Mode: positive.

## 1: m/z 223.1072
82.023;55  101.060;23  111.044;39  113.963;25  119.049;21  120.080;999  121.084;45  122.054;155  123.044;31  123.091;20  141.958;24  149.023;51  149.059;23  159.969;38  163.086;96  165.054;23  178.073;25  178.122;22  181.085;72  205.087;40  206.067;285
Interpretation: Ion C11H15N2O3+, likely [M+H]+ of C11H14N2O3; structure open. Retention time: 0.6 min.
Peak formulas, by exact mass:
- 181.085 C10H13O3+
- 163.086 C9H11N2O+
- 149.023 C8H5O3+
- 120.080 C8H10N+

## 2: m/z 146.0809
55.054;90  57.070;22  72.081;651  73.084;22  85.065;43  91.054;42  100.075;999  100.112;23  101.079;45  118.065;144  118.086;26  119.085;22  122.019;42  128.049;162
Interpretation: Ion C6H12NO3+, likely [M+H]+ of C6H11NO3; structure open. Likely class: Carboxylic acids and derivatives. Retention time: 0.7 min.
Peak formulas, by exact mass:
- 100.075 C5H10NO+
- 85.065 C5H9O+
- 72.081 C4H10N+
- 55.054 C4H7+
Ranked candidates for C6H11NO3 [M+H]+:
- 2-formamido-3-methylbutanoic acid, CC(C)C(NC=O)C(=O)O, p=48%
- something else, p=52%

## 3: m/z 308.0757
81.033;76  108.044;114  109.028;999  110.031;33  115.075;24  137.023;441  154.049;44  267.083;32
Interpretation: Ion formula C14H14NO7+; adduct and structure open. Retention time: 0.7 min.
Peak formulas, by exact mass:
- 154.049 C7H8NO3+
- 137.023 C7H5O3+
- 109.028 C6H5O2+
- 108.044 C6H6NO+
- 81.033 C5H5O+

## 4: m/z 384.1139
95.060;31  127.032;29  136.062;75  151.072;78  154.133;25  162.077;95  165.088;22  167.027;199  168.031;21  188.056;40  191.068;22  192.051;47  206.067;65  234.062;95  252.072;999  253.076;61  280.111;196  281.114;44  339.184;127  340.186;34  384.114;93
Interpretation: [M+H]+ of C14H17N5O8. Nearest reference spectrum S-N6-succinyladenosine, O=C(O)CC(Nc1ncnc2c1ncn2C1OC(CO)C(O)C1O)C(=O)O; the fit is partial, so an isomer is as likely. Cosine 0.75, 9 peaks. Retention time: 0.6 min.
Peak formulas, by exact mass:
- 384.114 precursor
- 252.072 C9H10N5O4+
- 234.062 C9H8N5O3+
- 206.067 C8H8N5O2+
- 192.051 C7H6N5O2+
- 188.056 C8H6N5O+
- 162.077 C7H8N5+
- 136.062 C5H6N5+

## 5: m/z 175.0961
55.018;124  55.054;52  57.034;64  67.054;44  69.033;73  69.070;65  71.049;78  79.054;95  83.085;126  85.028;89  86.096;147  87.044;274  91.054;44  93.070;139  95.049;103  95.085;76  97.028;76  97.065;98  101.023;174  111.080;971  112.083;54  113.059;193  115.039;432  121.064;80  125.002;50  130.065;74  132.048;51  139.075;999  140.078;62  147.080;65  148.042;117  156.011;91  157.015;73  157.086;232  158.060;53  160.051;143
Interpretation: Level 4: C8H15O4+. Retention time: 0.8 min.
Peak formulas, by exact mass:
- 157.086 C8H13O3+
- 139.075 C8H11O2+
- 121.064 C8H9O+
- 115.039 C5H7O3+
- 113.059 C6H9O2+
- 111.080 C7H11O+
- 101.023 C4H5O3+
- 97.065 C6H9O+
- 97.028 C5H5O2+
- 95.085 C7H11+
- 95.049 C6H7O+
- 93.070 C7H9+
- 91.054 C7H7+
- 87.044 C4H7O2+
- 85.028 C4H5O2+
- 83.085 C6H11+
- 79.054 C6H7+
- 71.049 C4H7O+
- 69.070 C5H9+
- 69.033 C4H5O+
- 67.054 C5H7+
- 57.034 C3H5O+
- 55.054 C4H7+
- 55.018 C3H3O+

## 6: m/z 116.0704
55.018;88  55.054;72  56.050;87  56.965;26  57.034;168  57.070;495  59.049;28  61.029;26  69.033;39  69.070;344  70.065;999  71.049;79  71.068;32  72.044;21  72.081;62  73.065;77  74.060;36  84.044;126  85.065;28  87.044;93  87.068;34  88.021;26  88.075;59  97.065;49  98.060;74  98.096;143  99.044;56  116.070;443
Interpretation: Ion formula C5H10NO2+; adduct and structure open. Retention time: 0.9 min.
Peak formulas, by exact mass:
- 116.070 precursor
- 99.044 C5H7O2+
- 98.060 C5H8NO+
- 88.075 C4H10NO+
- 87.044 C4H7O2+
- 84.044 C4H6NO+
- 73.065 C4H9O+
- 72.081 C4H10N+
- 71.049 C4H7O+
- 70.065 C4H8N+
- 57.070 C4H9+
- 57.034 C3H5O+
- 56.050 C3H6N+
- 55.054 C4H7+
- 55.018 C3H3O+

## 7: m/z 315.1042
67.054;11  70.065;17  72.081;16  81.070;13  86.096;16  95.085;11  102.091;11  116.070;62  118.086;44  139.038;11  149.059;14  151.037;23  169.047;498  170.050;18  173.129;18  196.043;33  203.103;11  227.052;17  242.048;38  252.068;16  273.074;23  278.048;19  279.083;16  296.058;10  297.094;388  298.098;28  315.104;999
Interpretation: Ion formula C12H20NaO8+; adduct and structure open. Retention time: 0.9 min.
Peak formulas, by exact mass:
- 315.104 precursor
- 297.094 C12H18NaO7+
- 169.047 C6H10NaO4+
- 151.037 C6H8NaO3+

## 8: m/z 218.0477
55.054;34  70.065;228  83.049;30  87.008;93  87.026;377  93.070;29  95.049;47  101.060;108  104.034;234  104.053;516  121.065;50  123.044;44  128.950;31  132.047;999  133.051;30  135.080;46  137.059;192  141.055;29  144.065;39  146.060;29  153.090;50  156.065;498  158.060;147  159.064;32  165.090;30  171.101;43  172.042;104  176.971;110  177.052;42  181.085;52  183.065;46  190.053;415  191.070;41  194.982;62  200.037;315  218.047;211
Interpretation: Tentative composition C8H12NO4S+. Retention time: 0.9 min.
Peak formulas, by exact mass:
- 218.047 precursor
- 200.037 C8H10NO3S+
- 190.053 C7H12NO3S+
- 172.042 C7H10NO2S+
- 156.065 C7H10NO3+
- 137.059 C8H9O2+
- 132.047 C5H10NOS+
- 123.044 C7H7O2+
- 121.065 C8H9O+
- 104.053 C4H10NS+
- 104.034 C3H6NO3+
- 101.060 C5H9O2+
- 95.049 C6H7O+
- 87.026 C4H7S+
- 87.008 C3H3O3+
- 70.065 C4H8N+

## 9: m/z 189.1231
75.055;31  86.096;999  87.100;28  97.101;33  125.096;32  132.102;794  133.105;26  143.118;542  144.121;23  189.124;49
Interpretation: Ion C8H17N2O3+, likely [M+H]+ of C8H16N2O3; structure open. Retention time: 0.6 min.
Peak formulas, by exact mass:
- 189.124 precursor
- 143.118 C7H15N2O+
- 132.102 C6H14NO2+
- 86.096 C5H12N+
Ranked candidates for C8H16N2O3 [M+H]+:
- Gly-Ile, CCC(C)C(NC(=O)CN)C(=O)O, p=15%
- Gly-Leu, CC(C)CC(NC(=O)CN)C(=O)O, p=12%
- something else, p=73%

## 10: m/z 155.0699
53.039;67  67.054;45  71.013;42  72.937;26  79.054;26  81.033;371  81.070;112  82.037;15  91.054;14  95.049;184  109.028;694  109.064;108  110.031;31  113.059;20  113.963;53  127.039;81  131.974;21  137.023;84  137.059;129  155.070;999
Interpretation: Ion formula C8H11O3+; adduct and structure open. Retention time: 0.9 min.
Peak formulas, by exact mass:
- 155.070 precursor
- 137.059 C8H9O2+
- 127.039 C6H7O3+
- 109.064 C7H9O+
- 109.028 C6H5O2+
- 95.049 C6H7O+
- 81.070 C6H9+
- 81.033 C5H5O+
- 71.013 C3H3O2+
- 67.054 C5H7+
- 53.039 C4H5+

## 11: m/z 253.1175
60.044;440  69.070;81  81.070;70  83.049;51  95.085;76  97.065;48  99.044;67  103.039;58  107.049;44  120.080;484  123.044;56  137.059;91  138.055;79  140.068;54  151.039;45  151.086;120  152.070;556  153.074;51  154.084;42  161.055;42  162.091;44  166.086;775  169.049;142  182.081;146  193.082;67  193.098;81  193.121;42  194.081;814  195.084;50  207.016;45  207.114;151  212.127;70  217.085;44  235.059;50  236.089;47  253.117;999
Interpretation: Ion C12H17N2O4+, likely [M+H]+ of C12H16N2O4; structure open. Retention time: 0.8 min.
Peak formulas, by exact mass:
- 253.117 precursor
- 194.081 C10H12NO3+
- 193.098 C10H13N2O2+
- 182.081 C9H12NO3+
- 169.049 C8H9O4+
- 166.086 C9H12NO2+
- 162.091 C10H12NO+
- 161.055 C5H9N2O4+
- 152.070 C8H10NO2+
- 151.086 C8H11N2O+
- 151.039 C8H7O3+
- 138.055 C7H8NO2+
- 137.059 C8H9O2+
- 123.044 C7H7O2+
- 120.080 C8H10N+
- 107.049 C7H7O+
- 103.039 C4H7O3+
- 99.044 C5H7O2+
- 97.065 C6H9O+
- 95.085 C7H11+
- 83.049 C5H7O+
- 81.070 C6H9+
- 69.070 C5H9+
- 60.044 C2H6NO+

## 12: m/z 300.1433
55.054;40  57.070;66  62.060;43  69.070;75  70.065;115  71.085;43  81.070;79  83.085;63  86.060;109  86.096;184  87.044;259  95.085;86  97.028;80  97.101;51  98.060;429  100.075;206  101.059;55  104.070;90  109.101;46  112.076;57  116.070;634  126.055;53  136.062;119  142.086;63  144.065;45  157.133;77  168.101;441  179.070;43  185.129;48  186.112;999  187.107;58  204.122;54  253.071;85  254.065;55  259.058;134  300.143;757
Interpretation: Ion formula C14H22NO6+; adduct and structure open. Retention time: 0.9 min.
Peak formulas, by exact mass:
- 300.143 precursor
- 204.122 C9H18NO4+
- 186.112 C9H16NO3+
- 179.070 C10H11O3+
- 168.101 C9H14NO2+
- 144.065 C6H10NO3+
- 142.086 C7H12NO2+
- 126.055 C6H8NO2+
- 116.070 C5H10NO2+
- 112.076 C6H10NO+
- 109.101 C8H13+
- 104.070 C4H10NO2+
- 101.059 C5H9O2+
- 100.075 C5H10NO+
- 98.060 C5H8NO+
- 97.101 C7H13+
- 97.028 C5H5O2+
- 95.085 C7H11+
- 87.044 C4H7O2+
- 86.096 C5H12N+
- 86.060 C4H8NO+
- 83.085 C6H11+
- 81.070 C6H9+
- 71.085 C5H11+
- 70.065 C4H8N+
- 69.070 C5H9+
- 62.060 C2H8NO+
- 57.070 C4H9+
- 55.054 C4H7+

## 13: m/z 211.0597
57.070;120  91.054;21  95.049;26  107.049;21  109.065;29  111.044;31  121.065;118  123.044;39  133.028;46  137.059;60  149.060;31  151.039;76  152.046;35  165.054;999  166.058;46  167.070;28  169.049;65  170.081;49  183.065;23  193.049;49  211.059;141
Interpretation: Ion C10H11O5+, likely [M+H]+ of C10H10O5; structure open. Retention time: 0.9 min.
Peak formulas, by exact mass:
- 211.059 precursor
- 193.049 C10H9O4+
- 169.049 C8H9O4+
- 165.054 C9H9O3+
- 151.039 C8H7O3+
- 137.059 C8H9O2+
- 133.028 C8H5O2+
- 121.065 C8H9O+

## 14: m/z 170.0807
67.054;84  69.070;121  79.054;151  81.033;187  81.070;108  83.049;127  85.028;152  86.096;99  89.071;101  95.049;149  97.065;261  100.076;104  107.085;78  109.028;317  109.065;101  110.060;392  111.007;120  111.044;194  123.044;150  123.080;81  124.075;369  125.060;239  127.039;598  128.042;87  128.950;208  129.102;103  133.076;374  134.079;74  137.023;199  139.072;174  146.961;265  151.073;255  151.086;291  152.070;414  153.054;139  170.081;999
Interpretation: Ion formula C8H12NO3+; adduct and structure open. Retention time: 0.7 min.
Peak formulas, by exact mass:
- 170.081 precursor
- 153.054 C8H9O3+
- 152.070 C8H10NO2+
- 127.039 C6H7O3+
- 125.060 C7H9O2+
- 124.075 C7H10NO+
- 123.044 C7H7O2+
- 111.044 C6H7O2+
- 111.007 C5H3O3+
- 110.060 C6H8NO+
- 109.065 C7H9O+
- 109.028 C6H5O2+
- 100.076 C5H10NO+
- 97.065 C6H9O+
- 95.049 C6H7O+
- 86.096 C5H12N+
- 85.028 C4H5O2+
- 83.049 C5H7O+
- 81.070 C6H9+
- 81.033 C5H5O+
- 79.054 C6H7+
- 69.070 C5H9+
- 67.054 C5H7+

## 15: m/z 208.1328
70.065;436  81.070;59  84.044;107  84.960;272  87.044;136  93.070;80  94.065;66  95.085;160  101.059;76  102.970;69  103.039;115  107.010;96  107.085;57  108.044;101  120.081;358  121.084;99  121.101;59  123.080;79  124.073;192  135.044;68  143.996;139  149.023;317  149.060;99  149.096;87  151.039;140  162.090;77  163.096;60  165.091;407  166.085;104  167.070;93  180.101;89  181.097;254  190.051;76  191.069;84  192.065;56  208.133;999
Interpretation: Ion formula C12H18NO2+; adduct and structure open. Retention time: 0.6 min.
Peak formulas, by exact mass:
- 208.133 precursor
- 180.101 C10H14NO2+
- 166.085 C9H12NO2+
- 165.091 C10H13O2+
- 162.090 C10H12NO+
- 149.096 C10H13O+
- 149.060 C9H9O2+
- 135.044 C8H7O2+
- 123.080 C8H11O+
- 121.101 C9H13+
- 120.081 C8H10N+
- 108.044 C6H6NO+
- 107.085 C8H11+
- 101.059 C5H9O2+
- 95.085 C7H11+
- 94.065 C6H8N+
- 93.070 C7H9+
- 87.044 C4H7O2+
- 84.044 C4H6NO+
- 81.070 C6H9+
- 70.065 C4H8N+

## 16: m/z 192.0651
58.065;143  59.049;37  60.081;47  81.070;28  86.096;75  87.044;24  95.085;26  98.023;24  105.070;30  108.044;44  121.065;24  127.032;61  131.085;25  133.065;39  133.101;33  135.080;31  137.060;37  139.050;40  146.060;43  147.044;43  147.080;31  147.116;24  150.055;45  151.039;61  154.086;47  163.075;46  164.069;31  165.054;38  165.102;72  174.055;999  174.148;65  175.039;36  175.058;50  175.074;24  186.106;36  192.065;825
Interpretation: Ion C10H10NO3+, likely [M+H]+ of C10H9NO3; structure open. Retention time: 0.7 min.
Peak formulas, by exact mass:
- 192.065 precursor
- 174.055 C10H8NO2+
- 151.039 C8H7O3+
- 150.055 C8H8NO2+
- 147.044 C9H7O2+
- 146.060 C9H8NO+
- 108.044 C6H6NO+

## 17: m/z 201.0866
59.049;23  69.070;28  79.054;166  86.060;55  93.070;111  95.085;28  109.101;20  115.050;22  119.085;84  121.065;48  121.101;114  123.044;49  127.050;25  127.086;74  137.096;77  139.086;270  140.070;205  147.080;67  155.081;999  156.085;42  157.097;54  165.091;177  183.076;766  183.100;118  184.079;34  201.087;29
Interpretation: Ion C8H13N2O4+, likely [M+H]+ of C8H12N2O4; structure open. Retention time: 0.7 min.
Peak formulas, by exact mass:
- 201.087 precursor
- 183.076 C8H11N2O3+
- 157.097 C7H13N2O2+
- 155.081 C7H11N2O2+
- 140.070 C7H10NO2+
- 139.086 C7H11N2O+
- 127.086 C6H11N2O+
- 123.044 C7H7O2+
- 93.070 C7H9+
- 86.060 C4H8NO+
- 79.054 C6H7+

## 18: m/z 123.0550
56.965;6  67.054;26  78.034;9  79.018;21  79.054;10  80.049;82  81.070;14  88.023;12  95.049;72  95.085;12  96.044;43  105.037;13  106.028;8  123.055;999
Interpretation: Ion formula C6H7N2O+; adduct and structure open. Likely class: Pyridines and derivatives. Retention time: 0.6 min.
Peak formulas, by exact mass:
- 123.055 precursor
- 106.028 C6H4NO+
- 96.044 C5H6NO+
- 80.049 C5H6N+
- 79.018 C5H3O+
- 78.034 C5H4N+
- 67.054 C5H7+

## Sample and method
MS platform: Q Exactive
Method: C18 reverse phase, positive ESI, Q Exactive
Run type: pooled QC
Project: Chemical and Genetic Fungal Diversity
